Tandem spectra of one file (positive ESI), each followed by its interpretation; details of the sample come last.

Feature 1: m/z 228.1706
84.0808=17.2 "C5H10N+ (loss of C6H12N2O2)",127.0865=21.2 "C6H11N2O+ (loss of C5H11NO)",141.1021=7.9 "C7H13N2O+ (loss of C4H9NO)",169.0972=22.5 "C8H13N2O2+ (loss of C3H9N)",183.1490=20.2 "C10H19N2O+ (loss of CH3NO)",193.9800=3.9,211.1440=100.0 "C11H19N2O2+ (loss of NH3)",212.1470=16.6,228.1704=69.9 "C11H22N3O2+ precursor"
Which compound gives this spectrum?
Ion C11H22N3O2+, likely [M+H]+ of C11H21N3O2; structure open. (p = 0.88). Elutes at 277 s.
Chance of each structure for C11H21N3O2 [M+H]+: 3-(4-aminobutyl)-6-propan-2-ylpiperazine-2,5-dione, CC(C)C1NC(=O)C(CCCCN)NC1=O (in silico): 0.18 | none of these: 0.82

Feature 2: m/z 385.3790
75.9689=2.3,93.9185=2.2,166.0123=2.8,282.0623=2.5,289.0876=2.8,324.3258=100.0 "C21H42NO+ (loss of C2H7NO)",325.3293=33.4,385.3814=10.4 "C23H49N2O2+ precursor"
What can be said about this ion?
Ion formula C23H49N2O2+; adduct and structure open. (p = 0.92). Elutes at 240 s.

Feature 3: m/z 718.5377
81.0699=15.0 "C6H9+",83.0857=19.3 "C6H11+",85.1010=5.0 "C6H13+",95.0858=28.7 "C7H11+",97.1013=14.8 "C7H13+",109.1012=14.5 "C8H13+",121.1015=3.6,123.1168=3.8,134.8719=4.1,135.1169=6.7 "C10H15+",184.0732=6.4 "C5H15NO4P+",239.2363=4.7 "C16H31O+",265.2515=7.7 "C18H33O+",429.0533=4.0,432.5235=3.9,577.5183=100.0 "C37H69O4+ (loss of C2H8NO4P)",578.5225=61.5
Best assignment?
Ion formula C39H77NO8P+; adduct and structure open. Class: Glycerophospholipids. (p = 1.00). Elutes at 223 s.

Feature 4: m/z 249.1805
84.0808=100.0 "C5H10N+ (loss of C6H15NO4)",84.9595=5.2,85.0841=6.1,86.0964=37.2 "C5H12N+ (loss of C6H13NO4)",95.0491=33.6 "C6H7O+ (loss of C5H18N2O3)",103.1233=5.7 "C5H15N2+ (loss of C6H10O4)",111.9155=4.5,178.1220=11.3 "C11H16NO+ (loss of H9NO3)",184.9695=8.5,195.1492=11.1 "C11H19N2O+ (loss of 3 H2O)",196.1339=7.2 "C11H18NO2+ (loss of 2 H2O + NH3)",202.9791=8.8,213.1603=12.4 "C11H21N2O2+ (loss of 2 H2O)",231.1704=8.1 "C11H23N2O3+ (loss of H2O)",249.1815=19.3 "C11H25N2O4+ precursor"
What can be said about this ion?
Ion C11H25N2O4+, likely [M+H]+ of C11H24N2O4; structure open. (p = 0.94). Elutes at 377 s.

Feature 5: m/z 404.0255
97.0279=6.4 "C5H5O2+",113.0345=63.3 "C4H5N2O2+",114.0379=6.8,163.0502=9.6 "C8H7N2O2+",176.9948=95.6 "C5H6O5P+",191.0450=6.6 "C9H7N2O3+",257.8971=5.5,274.9711=8.1 "C5H9O9P2+ (loss of C4H7N3O2)",289.0211=100.0,290.0232=10.2,382.1094=6.6,386.9987=90.6 "C9H13N2O11P2+ (loss of NH3)",388.0003=5.7
What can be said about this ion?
Ion C9H16N3O11P2+, likely [M+NH4]+ of C9H12N2O11P2; structure open. (p = 0.99). Elutes at 330 s.
Chance of each structure for C9H12N2O11P2 [M+NH4]+: O=c1ccn(C2OC(COP(=O)(O)O)C3OP(=O)(O)OC32)c(=O)[nH]1: 0.33 | O=c1ccn(C2OC(COP(=O)(O)OP(=O)(O)O)=CC2O)c(=O)[nH]1: 0.06 | none of these: 0.61

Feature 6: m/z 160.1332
100.1121=28.8 "C6H14N+ (loss of C2H4O2)",118.0862=100.0 "C5H12NO2+ (loss of C3H6)",119.0902=5.2,120.0659=5.6,136.8567=3.8,146.0389=4.4,153.0654=3.5,160.1333=15.4 "C8H18NO2+ precursor"
Annotation?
Ion formula C8H18NO2+; adduct and structure open. (p = 1.00). Elutes at 204 s.

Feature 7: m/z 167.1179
98.0600=2.2 "C5H8NO+ (loss of C4H7N)",121.0841=2.0,122.0962=1.0 "C8H12N+ (loss of CH3NO)",124.1118=1.0 "C8H14N+ (loss of HNCO)",125.1074=6.0 "C7H13N2+ (loss of C2H2O)",126.1276=1.4,132.0809=0.9 "C9H10N+ (loss of H2O + NH3)",139.1228=3.2 "C8H15N2+ (loss of CO)",149.1073=1.1 "C9H13N2+ (loss of H2O)",150.0913=3.4 "C9H12NO+ (loss of NH3)",153.1378=1.1,167.1179=100.0 "C9H15N2O+ precursor"
Identity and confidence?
Ion formula C9H15N2O+; adduct and structure open. (p = 1.00). Elutes at 244 s.

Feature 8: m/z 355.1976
84.0805=6.5 "C5H10N+",104.1072=7.9 "C5H14NO+",116.0704=37.4 "C5H10NO2+",127.9628=4.4,129.1022=100.0 "C6H13N2O+",184.0724=10.8 "C7H10N3O3+ (loss of C9H17NO2)",196.1332=5.3 "C11H18NO2+ (loss of C5H9N3O3)",222.1244=8.7 "C11H16N3O2+ (loss of C5H11NO3)",240.1338=36.7 "C11H18N3O3+ (loss of C5H9NO2)",241.1367=10.0,256.9914=6.7,355.1971=23.0 "C16H27N4O5+ precursor"
What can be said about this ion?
Ion C16H27N4O5+, likely [M+H]+ of C16H26N4O5; structure open. (p = 0.95). Elutes at 373 s.
Chance of each structure for C16H26N4O5 [M+H]+: NCCCCC(NC(=O)C1CCC(=O)N1)C(=O)N1CCCC1C(=O)O (in silico): 0.21 | none of these: 0.79

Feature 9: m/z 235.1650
84.0808=12.9 "C5H10N+ (loss of C5H13NO4)",86.0965=24.8 "C5H12N+ (loss of C5H11NO4)",89.1071=7.7 "C4H13N2+ (loss of C6H10O4)",103.1228=7.4 "C5H15N2+ (loss of C5H8O4)",126.0912=4.8 "C7H12NO+ (loss of C3H11NO3)",130.0859=8.3 "C6H12NO2+ (loss of C4H11NO2)",133.0967=6.1 "C5H13N2O2+ (loss of C5H10O2)",142.0874=4.3,144.1021=6.1 "C7H14NO2+ (loss of C3H9NO2)",164.1070=13.0 "C10H14NO+ (loss of H9NO3)",177.0547=4.8,182.1173=77.7 "C10H16NO2+ (loss of 2 H2O + NH3)",183.1213=5.9,199.1442=68.5 "C10H19N2O2+ (loss of 2 H2O)",200.0221=4.9,200.1283=100.0 "C10H18NO3+ (loss of H2O + NH3)",200.1466=12.9,201.1312=20.8,217.1546=42.2 "C10H21N2O3+ (loss of H2O)",218.1383=15.3 "C10H20NO4+ (loss of NH3)",218.1580=6.0,235.1651=90.2 "C10H23N2O4+ precursor"
Best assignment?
Ion C10H23N2O4+, likely [M+H]+ of C10H22N2O4; structure open. (p = 0.96). Elutes at 379 s.

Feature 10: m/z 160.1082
86.0605=2.6,95.9180=2.0,101.0598=100.0 "C5H9O2+ (loss of CH5N3)",102.0557=3.8,102.0630=4.5,118.0863=4.1 "C5H12NO2+ (loss of CH2N2)",120.0655=4.7,128.0818=4.0 "C5H10N3O+ (loss of CH4O)",160.1082=50.3 "C6H14N3O2+ precursor"
Which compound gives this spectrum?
Ion C6H14N3O2+, likely [M+H]+ of C6H13N3O2; structure open. Class: Carboxylic acids and derivatives. (p = 0.96). Elutes at 232 s.
Chance of each structure for C6H13N3O2 [M+H]+: Guanidinobutyric acid methyl ester, COC(=O)CCCNC(=N)N: 0.36 | delta-guanidinovaleric acid, N=C(N)NCCCCC(=O)O: 0.07 | none of these: 0.57

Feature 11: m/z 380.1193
81.0338=3.6,84.0445=5.0 "C4H6NO+",90.0960=2.9,96.0443=7.2 "C5H6NO+",126.0550=31.5 "C6H8NO2+",138.0549=100.0 "C7H8NO2+",139.0579=6.3,141.0180=21.8 "C6H5O4+",144.0652=18.5 "C6H10NO3+",154.8013=3.3,162.0496=3.6,168.0654=23.1 "C8H10NO3+",186.0762=28.4 "C8H12NO4+ (loss of C6H10O7)",187.0800=3.4,204.0867=17.0 "C8H14NO5+ (loss of C6H8O6)",307.0309=3.0
Which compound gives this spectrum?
Ion formula C14H22NO11+; adduct and structure open. Class: Organooxygen compounds. (p = 0.99). Elutes at 285 s.
Chance of each structure: CC(=O)NC1C(O)OC(CO)C(O)C1OC1OC(C(=O)O)=CC(O)C1O as [M+H]+: 0.47 | CC(=O)NC1C(O)OC(CO)C(OC2OC(C(=O)O)=CC(O)C2O)C1O as [M+H]+: 0.11 | CC(=O)NC(C=O)C(OC1OC(C(=O)O)=CC(O)C1O)C(O)C(O)CO as [M+H]+: 0.07 | CC(=O)NC1C(O)OC(CO)C(OC2OC(C(=O)O)C(O)C(O)C2O)C1O as [M+H-H2O]+: 0.07 | beta-GlcpA-(1->3)-GalpNAc, CC(=O)NC1C(O)OC(CO)C(O)C1OC1OC(C(=O)O)C(O)C(O)C1O as [M+H-H2O]+: 0.05 | none of these: 0.23

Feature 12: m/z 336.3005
96.0670=2.7,158.0602=4.0,175.0863=3.9,244.1938=2.7,319.2732=25.2 "C20H35N2O+ (loss of NH3)",320.2744=3.6,336.3005=100.0 "C20H38N3O+ precursor"
Annotation?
Ion formula C20H38N3O+; adduct and structure open. (p = 0.92). Elutes at 223 s.

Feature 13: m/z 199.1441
100.0753=7.8 "C5H10NO+ (loss of C5H9NO)",123.0804=4.7 "C8H11O+ (loss of C2H8N2O)",132.1227=2.1,142.1225=12.3 "C8H16NO+ (loss of C2H3NO)",148.0786=2.0,162.0755=2.0,167.1174=3.7 "C9H15N2O+ (loss of CH4O)",182.8464=1.9,184.1210=2.2,199.1438=100.0 "C10H19N2O2+ precursor"
Best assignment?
Ion formula C10H19N2O2+; adduct and structure open. (p = 0.91). Elutes at 243 s.

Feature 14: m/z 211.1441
78.9581=3.7,89.0599=4.9,98.0963=6.8 "C6H12N+ (loss of C5H7NO2)",99.0442=4.6 "C5H7O2+ (loss of C6H12N2)",100.1122=8.0 "C6H14N+ (loss of C5H5NO2)",113.1075=4.5 "C6H13N2+ (loss of C5H6O2)",124.1122=14.0 "C8H14N+ (loss of C3H5NO2)",125.0717=5.8 "C6H9N2O+ (loss of C5H10O)",126.1277=9.1 "C8H16N+ (loss of C3H3NO2)",140.1271=5.6,141.1384=15.8 "C8H17N2+ (loss of C3H2O2)",167.1548=23.7 "C10H19N2+ (loss of CO2)",168.1571=7.9,179.1179=6.9 "C10H15N2O+ (loss of CH4O)",193.1337=34.2 "C11H17N2O+ (loss of H2O)",211.1441=100.0 "C11H19N2O2+ precursor"
What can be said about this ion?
Ion formula C11H19N2O2+; adduct and structure open. (p = 0.99). Elutes at 236 s.

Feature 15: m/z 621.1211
81.0336=17.9 "C5H5O+",110.0537=2.1,112.0506=27.8 "C4H6N3O+",133.0970=3.8,136.0617=100.0 "C5H6N5+",137.0659=2.1,147.1128=3.5,184.0343=2.0,192.0766=16.1,216.0868=3.7,290.0541=7.7,332.0753=21.6,380.9040=2.1,387.8985=2.3
Which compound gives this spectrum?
Ion formula C19H27N8O12P2+; adduct and structure open. Class: Pyrimidine nucleotides. (p = 0.98). Elutes at 381 s.

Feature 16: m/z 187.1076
88.0216=11.6,95.0609=2.3 "C5H7N2+ (loss of C3H8O3)",97.0761=8.7 "C5H9N2+ (loss of C3H6O3)",100.1120=12.2 "C6H14N+ (loss of C2HNO3)",109.0759=5.2 "C6H9N2+ (loss of C2H6O3)",115.0864=3.4 "C5H11N2O+ (loss of C3H4O2)",126.1280=2.2,141.1022=14.2 "C7H13N2O+ (loss of CH2O2)",169.0966=4.1 "C8H13N2O2+ (loss of H2O)",187.1078=100.0 "C8H15N2O3+ precursor"
Which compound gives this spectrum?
Ion formula C8H15N2O3+; adduct and structure open. (p = 0.98). Elutes at 298 s.

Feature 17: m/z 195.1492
89.0597=30.8,103.8905=3.9,116.9680=25.0,121.0647=4.1 "C8H9O+ (loss of C3H10N2)",133.0860=5.4,133.9439=3.4,137.0961=7.4 "C9H13O+ (loss of C2H6N2)",138.0915=20.3 "C8H12NO+ (loss of C3H7N)",139.0755=31.5,144.9832=4.9,166.1901=3.6,167.9723=4.0,178.1224=72.4 "C11H16NO+ (loss of NH3)",195.1492=100.0 "C11H19N2O+ precursor"
Identity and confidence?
Ion formula C11H19N2O+; adduct and structure open. (p = 0.96). Elutes at 234 s.

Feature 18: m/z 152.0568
95.0239=0.6,110.0347=3.1 "C4H4N3O+ (loss of CH2N2)",112.0505=28.0 "C4H6N3O+ (loss of CN2)",128.0455=3.5,134.0966=2.1,135.0300=2.6 "C5H3N4O+ (loss of NH3)",152.0567=100.0 "C5H6N5O+ precursor"
Best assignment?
Ion formula C5H6N5O+; adduct and structure open. (p = 1.00). Elutes at 206 s.

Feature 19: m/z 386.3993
81.9403=3.2,106.0865=3.2 "C4H12NO2+",246.2428=15.5 "C14H32NO2+ (loss of C10H20)",306.1428=3.5,386.4003=100.0 "C24H52NO2+ precursor"
What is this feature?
Ion formula C24H52NO2+; adduct and structure open. (p = 0.98). Elutes at 207 s.
Chance of each structure: didecyl-(2,3-dihydroxypropyl)-methylazanium, CCCCCCCCCC[N+](C)(CCCCCCCCCC)CC(O)CO as [M]+: 0.25 | lignoceric acid, CCCCCCCCCCCCCCCCCCCCCCCC(=O)O as [M+NH4]+: 0.04 | none of these: 0.71

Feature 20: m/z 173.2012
86.0964=100.0 "C5H12N+ (loss of C5H13N)",87.1000=5.5,100.1120=63.7 "C6H14N+ (loss of C4H11N)",101.1154=7.1,128.1433=37.4 "C8H18N+ (loss of C2H7N)",129.1022=2.0,129.1466=4.7,132.1017=27.9,173.2014=11.3 "C10H25N2+ precursor"
Annotation?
Ion C10H25N2+, likely [M+H]+ of C10H24N2; structure open. Class: Organonitrogen compounds. (p = 0.97). Elutes at 293 s.

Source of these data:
Species: Homo sapiens
Acquired on: Q Exactive
Preparation in this study: Methanol sputum extracts re-extracted with water/methanol 4:1, centrifuged; Vanquish UHPLC, Kinetex HILIC column, Q Exactive, positive mode, DDA MS/MS.
Clinical group: cystic fibrosis
Treatment: tobramycin
Material: sputum
Method: HILIC positive DDA Q Exactive
Extract: methanol, then water/methanol 4:1
Title: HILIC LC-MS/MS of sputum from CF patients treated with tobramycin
